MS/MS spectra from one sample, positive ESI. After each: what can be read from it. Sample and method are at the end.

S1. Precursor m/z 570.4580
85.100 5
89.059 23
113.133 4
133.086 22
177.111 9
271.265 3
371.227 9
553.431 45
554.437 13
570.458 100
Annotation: Likely formula C29H60O9 ([M+NH4]+, ion C29H64NO9+). Likely class: Organooxygen compounds. Estimated probability 0.96. Observed at 6.5 min.
Ranked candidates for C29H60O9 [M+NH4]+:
CCCCCCCCCCCCCOCCOCCOCCOCCOCCOCCOCCOCCO (0.33)
CC(C)CCCCCCCCCCOCCOCCOCCOCCOCCOCCOCCOCCO (0.07)
something else (0.60)

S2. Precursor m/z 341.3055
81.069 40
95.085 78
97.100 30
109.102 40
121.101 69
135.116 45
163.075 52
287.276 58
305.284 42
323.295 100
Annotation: The ion is C21H41O3+. May be an in-source fragment. Estimated probability 1.00. Observed at 6.6 min.

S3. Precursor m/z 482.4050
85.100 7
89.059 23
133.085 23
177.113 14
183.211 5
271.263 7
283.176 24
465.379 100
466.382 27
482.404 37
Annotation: Likely formula C25H52O7 ([M+NH4]+, ion C25H56NO7+). Estimated probability 0.90. Observed at 6.7 min.
Ranked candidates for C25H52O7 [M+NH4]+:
CCCCCCCCCCCCCOCCOCCOCCOCCOCCOCCO (0.33)
CC(C)CCCCCCCCCCOCCOCCOCCOCCOCCOCCO (0.15)
something else (0.52)

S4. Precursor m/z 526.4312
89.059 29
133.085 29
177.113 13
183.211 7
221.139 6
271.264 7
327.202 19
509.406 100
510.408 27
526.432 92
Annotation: Likely formula C27H56O8 ([M+NH4]+, ion C27H60NO8+). Estimated probability 0.92. Observed at 6.7 min.
Ranked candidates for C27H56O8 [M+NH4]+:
CCCCCCCCCCCCCOCCOCCOCCOCCOCCOCCOCCO (0.23)
CC(C)CCCCCCCCCCOCCOCCOCCOCCOCCOCCOCCO (0.16)
something else (0.61)

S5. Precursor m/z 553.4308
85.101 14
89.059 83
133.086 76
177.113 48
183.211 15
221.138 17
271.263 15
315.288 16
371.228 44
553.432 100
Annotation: Likely formula C29H60O9 ([M+H]+, ion C29H61O9+). Estimated probability 0.97. Observed at 6.8 min.
Ranked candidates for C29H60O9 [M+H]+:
CCCCCCCCCCCCCOCCOCCOCCOCCOCCOCCOCCOCCO (0.36)
CC(C)CCCCCCCCCCOCCOCCOCCOCCOCCOCCOCCOCCO (0.05)
something else (0.59)

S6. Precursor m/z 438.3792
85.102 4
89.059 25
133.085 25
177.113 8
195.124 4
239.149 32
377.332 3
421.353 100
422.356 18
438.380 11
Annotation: Likely formula C23H48O6 ([M+NH4]+, ion C23H52NO6+). Estimated probability 0.97. Observed at 6.8 min.
Ranked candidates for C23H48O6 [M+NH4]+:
2-[2-[2-[2-(2-tridecoxyethoxy)ethoxy]ethoxy]ethoxy]ethanol, CCCCCCCCCCCCCOCCOCCOCCOCCOCCO (0.37)
CCCCCCCCCCC(C)COCCOCCOCCOCCOCCO (in silico) (0.03)
something else (0.60)

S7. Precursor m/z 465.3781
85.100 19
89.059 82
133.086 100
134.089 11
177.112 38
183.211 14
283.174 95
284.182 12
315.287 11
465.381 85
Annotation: Likely formula C25H52O7 ([M+H]+, ion C25H53O7+). Estimated probability 0.98. Observed at 6.8 min.
Ranked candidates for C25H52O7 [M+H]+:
CCCCCCCCCCCCCOCCOCCOCCOCCOCCOCCO (0.34)
CC(C)CCCCCCCCCCOCCOCCOCCOCCOCCOCCO (0.13)
something else (0.53)

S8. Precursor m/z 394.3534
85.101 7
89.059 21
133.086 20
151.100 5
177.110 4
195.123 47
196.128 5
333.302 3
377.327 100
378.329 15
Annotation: Likely formula C21H44O5 ([M+NH4]+, ion C21H48NO5+). Estimated probability 0.92. Observed at 6.8 min.
Ranked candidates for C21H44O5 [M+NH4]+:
2-[2-[2-(2-tridecoxyethoxy)ethoxy]ethoxy]ethanol, CCCCCCCCCCCCCOCCOCCOCCOCCO (0.26)
2-[2-[2-[2-(11-methyldodecoxy)ethoxy]ethoxy]ethoxy]ethanol, CC(C)CCCCCCCCCCOCCOCCOCCOCCO (0.03)
something else (0.71)

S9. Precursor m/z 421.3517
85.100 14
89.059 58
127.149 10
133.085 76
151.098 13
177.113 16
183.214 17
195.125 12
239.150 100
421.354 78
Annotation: Likely formula C23H48O6 ([M+H]+, ion C23H49O6+). Likely class: Organooxygen compounds. Estimated probability 0.96. Observed at 6.8 min.
Ranked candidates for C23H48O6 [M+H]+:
2-[2-[2-[2-(2-tridecoxyethoxy)ethoxy]ethoxy]ethoxy]ethanol, CCCCCCCCCCCCCOCCOCCOCCOCCOCCO (0.46)
CC(C)CC(C)CC(C)CC(C)COCCOCCOCCOCCOCCO (0.04)
CC(C)CC(C)CCCC(C)CCOCCOCCOCCOCCOCCO (0.03)
something else (0.47)

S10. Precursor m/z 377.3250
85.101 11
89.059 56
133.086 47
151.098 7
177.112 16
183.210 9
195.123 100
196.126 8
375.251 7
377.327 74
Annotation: Likely formula C21H44O5 ([M+H]+, ion C21H45O5+). Estimated probability 0.99. Observed at 6.8 min.
Ranked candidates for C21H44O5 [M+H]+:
2-[2-[2-(2-tridecoxyethoxy)ethoxy]ethoxy]ethanol, CCCCCCCCCCCCCOCCOCCOCCOCCO (0.43)
2-[2-[2-[2-(11-methyldodecoxy)ethoxy]ethoxy]ethoxy]ethanol, CC(C)CCCCCCCCCCOCCOCCOCCOCCO (0.05)
something else (0.52)

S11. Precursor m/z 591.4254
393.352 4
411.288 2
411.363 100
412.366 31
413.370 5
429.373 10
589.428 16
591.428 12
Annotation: Likely formula C35H58O7 ([M+H]+, ion C35H59O7+). Estimated probability 0.95. Observed at 7.1 min.
Ranked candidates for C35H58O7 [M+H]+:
CCC(CCC(C)C1CCC2C3C(=O)C=C4CC(OC5OC(CO)C(O)C(O)C5O)CCC4(C)C3CCC12C)C(C)C (0.47)
something else (0.53)

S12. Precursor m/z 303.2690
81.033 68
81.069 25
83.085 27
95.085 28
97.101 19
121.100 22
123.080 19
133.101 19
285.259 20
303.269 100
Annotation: The ion is C21H35O+. Estimated probability 1.00. Observed at 7.3 min.

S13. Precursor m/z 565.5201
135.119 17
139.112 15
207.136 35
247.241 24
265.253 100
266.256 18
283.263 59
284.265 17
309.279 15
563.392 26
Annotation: The ion is C36H69O4+. Likely class: Fatty Acyls. Estimated probability 1.00. Observed at 7.7 min.

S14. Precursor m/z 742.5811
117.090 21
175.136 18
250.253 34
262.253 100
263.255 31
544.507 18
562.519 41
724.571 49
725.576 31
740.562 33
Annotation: Likely formula C42H79NO9 ([M+H]+, ion C42H80NO9+). Likely class: Sphingolipids. Estimated probability 0.96. Observed at 9.1 min.

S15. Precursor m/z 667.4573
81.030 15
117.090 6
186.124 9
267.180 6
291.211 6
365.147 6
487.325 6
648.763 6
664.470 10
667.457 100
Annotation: No confident match or formula. Observed at 9.9 min.

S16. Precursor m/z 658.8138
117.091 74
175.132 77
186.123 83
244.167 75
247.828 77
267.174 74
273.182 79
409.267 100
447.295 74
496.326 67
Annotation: Unassigned. Observed at 10.1 min.

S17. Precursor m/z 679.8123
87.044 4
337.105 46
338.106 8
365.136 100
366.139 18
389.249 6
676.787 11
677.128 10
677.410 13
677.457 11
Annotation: No annotation. Observed at 10.2 min.

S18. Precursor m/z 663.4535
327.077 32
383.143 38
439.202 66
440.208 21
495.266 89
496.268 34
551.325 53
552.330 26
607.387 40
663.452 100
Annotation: C42H63O4P, seen as [M+H]+. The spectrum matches Tris(2,4-di-tert-butylphenyl)phosphate, CC(C)(C)c1ccc(OP(=O)(Oc2ccc(C(C)(C)C)cc2C(C)(C)C)Oc2ccc(C(C)(C)C)cc2C(C)(C)C)c(C(C)(C)C)c1 (MSI level 2). A positional isomer or stereoisomer could give the same spectrum. Observed at 10.3 min.

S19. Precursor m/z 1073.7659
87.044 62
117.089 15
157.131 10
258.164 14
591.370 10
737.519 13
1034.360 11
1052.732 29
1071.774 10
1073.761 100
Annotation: No confident match or formula. Observed at 10.8 min.

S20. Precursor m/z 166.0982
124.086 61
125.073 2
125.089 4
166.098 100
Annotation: Likely formula C8H11N3O ([M+H]+, ion C8H12N3O+). Estimated probability 1.00. Observed at 11.0 min.
Ranked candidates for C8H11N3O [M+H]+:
N-(4,6-dimethylpyrimidin-2-yl)acetamide, CC(=O)Nc1nc(C)cc(C)n1 (0.05)
N-(2,5-dimethylpyrimidin-4-yl)acetamide, CC(=O)Nc1nc(C)ncc1C (in silico) (0.05)
something else (0.90)

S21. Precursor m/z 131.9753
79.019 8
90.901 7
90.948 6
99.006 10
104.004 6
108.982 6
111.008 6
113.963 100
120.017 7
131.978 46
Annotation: Unknown. Observed at 11.3 min.

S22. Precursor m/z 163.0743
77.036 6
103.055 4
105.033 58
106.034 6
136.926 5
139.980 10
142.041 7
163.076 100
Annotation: The ion is C10H11O2+. Estimated probability 0.92. Observed at 11.8 min.
Ranked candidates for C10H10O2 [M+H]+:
Benzoylacetone, CC(=O)CC(=O)c1ccccc1 (0.11)
1-hexa-1,3,5-triynoxybutan-2-ol, C#CC#CC#COCC(O)CC (0.11)
1-(7-methoxycyclohepta-1,3,4,6-tetraen-1-yl)ethanone, COC1=CC=C=CC=C1C(C)=O (0.11)
3-methyl-2,4-benzodioxepine, CC1OC=c2ccccc2=CO1 (0.11)
Allyl benzoate, C=CCOC(=O)c1ccccc1 (0.08)
something else (0.48)

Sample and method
Organism: Homo sapiens
MS platform: maXis
Study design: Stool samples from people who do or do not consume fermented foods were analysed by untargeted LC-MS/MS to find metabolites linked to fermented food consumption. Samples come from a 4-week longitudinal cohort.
Material: feces
Project: Danone fermentation study
Repository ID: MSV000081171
